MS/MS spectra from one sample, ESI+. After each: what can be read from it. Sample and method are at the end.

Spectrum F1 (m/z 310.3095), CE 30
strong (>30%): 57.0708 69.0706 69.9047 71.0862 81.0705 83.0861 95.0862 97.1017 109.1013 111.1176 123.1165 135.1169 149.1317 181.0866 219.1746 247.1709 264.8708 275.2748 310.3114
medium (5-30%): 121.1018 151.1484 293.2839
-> Composition C20H40NO+; not identified further. Possibly formed in the source. Estimated probability 0.94. RT 17.0 min.

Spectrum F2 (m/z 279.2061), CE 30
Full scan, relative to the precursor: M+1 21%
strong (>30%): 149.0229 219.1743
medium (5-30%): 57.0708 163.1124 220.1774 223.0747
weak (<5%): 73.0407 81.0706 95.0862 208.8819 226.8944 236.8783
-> Ion C16H27N2O2+, likely [M+H]+ of C16H26N2O2; structure open. Likely class: Benzene and substituted derivatives. Estimated probability 0.97. RT 16.9 min.
Possible structures for C16H26N2O2 [M+H]+ (probability): (3,5-ditert-butyl-4-hydroxyphenyl)methylurea, CC(C)(C)c1cc(CNC(N)=O)cc(C(C)(C)C)c1O, p=0.26 | CN(Cc1cc(C(C)(C)C)c(O)c(C(C)(C)C)c1)N=O (in silico), p=0.12 | none of these, p=0.62

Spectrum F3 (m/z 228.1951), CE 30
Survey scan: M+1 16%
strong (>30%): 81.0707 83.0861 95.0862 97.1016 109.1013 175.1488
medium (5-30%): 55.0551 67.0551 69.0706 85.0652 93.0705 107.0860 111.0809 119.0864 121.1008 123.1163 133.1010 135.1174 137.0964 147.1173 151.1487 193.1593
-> Fragment formulas: 175.1488 C13H19+, 95.0862 C7H11+. Composition C13H26NO2+; not identified further. Likely class: Fatty Acyls. Estimated probability 1.00. RT 17.1 min.

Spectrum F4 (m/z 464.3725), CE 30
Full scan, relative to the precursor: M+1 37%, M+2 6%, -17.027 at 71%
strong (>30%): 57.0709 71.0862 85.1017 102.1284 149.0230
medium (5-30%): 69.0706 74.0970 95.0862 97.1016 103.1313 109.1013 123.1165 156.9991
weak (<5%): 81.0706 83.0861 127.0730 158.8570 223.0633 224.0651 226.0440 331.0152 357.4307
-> Composition C28H50NO4+; not identified further. Estimated probability 0.96. RT 17.0 min.

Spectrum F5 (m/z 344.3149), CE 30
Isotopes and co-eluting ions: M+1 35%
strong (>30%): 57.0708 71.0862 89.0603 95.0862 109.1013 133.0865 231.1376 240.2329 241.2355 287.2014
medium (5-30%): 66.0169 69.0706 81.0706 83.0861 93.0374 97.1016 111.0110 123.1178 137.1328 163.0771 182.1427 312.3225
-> Composition C20H42NO3+; not identified further. Estimated probability 0.93. RT 16.9 min.

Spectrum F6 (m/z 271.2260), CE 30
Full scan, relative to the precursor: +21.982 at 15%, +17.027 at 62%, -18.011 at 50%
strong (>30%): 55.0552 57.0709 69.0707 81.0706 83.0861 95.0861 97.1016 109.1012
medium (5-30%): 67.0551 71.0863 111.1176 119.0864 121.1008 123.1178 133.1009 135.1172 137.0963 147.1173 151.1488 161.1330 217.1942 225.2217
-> Composition C16H31O3+; not identified further. Estimated probability 1.00. RT 17.1 min.

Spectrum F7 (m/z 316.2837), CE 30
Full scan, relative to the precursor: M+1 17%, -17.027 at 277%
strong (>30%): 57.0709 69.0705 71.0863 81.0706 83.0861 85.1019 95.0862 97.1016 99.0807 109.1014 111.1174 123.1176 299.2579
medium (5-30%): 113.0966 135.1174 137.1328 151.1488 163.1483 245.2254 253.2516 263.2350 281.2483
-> Ion C18H38NO3+, likely [M+NH4]+ of C18H34O3; structure open. Estimated probability 0.93. RT 16.9 min.

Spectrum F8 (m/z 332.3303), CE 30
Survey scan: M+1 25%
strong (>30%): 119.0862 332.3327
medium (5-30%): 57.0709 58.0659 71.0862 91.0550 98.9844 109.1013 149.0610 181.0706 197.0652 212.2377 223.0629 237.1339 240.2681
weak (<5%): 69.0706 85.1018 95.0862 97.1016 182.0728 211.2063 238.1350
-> Composition C23H42N+; not identified further. Estimated probability 0.96. RT 17.1 min.

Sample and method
Species: Homo sapiens
Instrument: Agilent 6545 QTOF
Preparation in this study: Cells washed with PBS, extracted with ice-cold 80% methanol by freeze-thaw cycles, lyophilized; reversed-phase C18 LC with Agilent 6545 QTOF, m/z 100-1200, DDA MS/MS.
Strain: MDA-MB-231
Material: breast cancer cells
Extract: 80% methanol
Genotype: control (empty vector)
This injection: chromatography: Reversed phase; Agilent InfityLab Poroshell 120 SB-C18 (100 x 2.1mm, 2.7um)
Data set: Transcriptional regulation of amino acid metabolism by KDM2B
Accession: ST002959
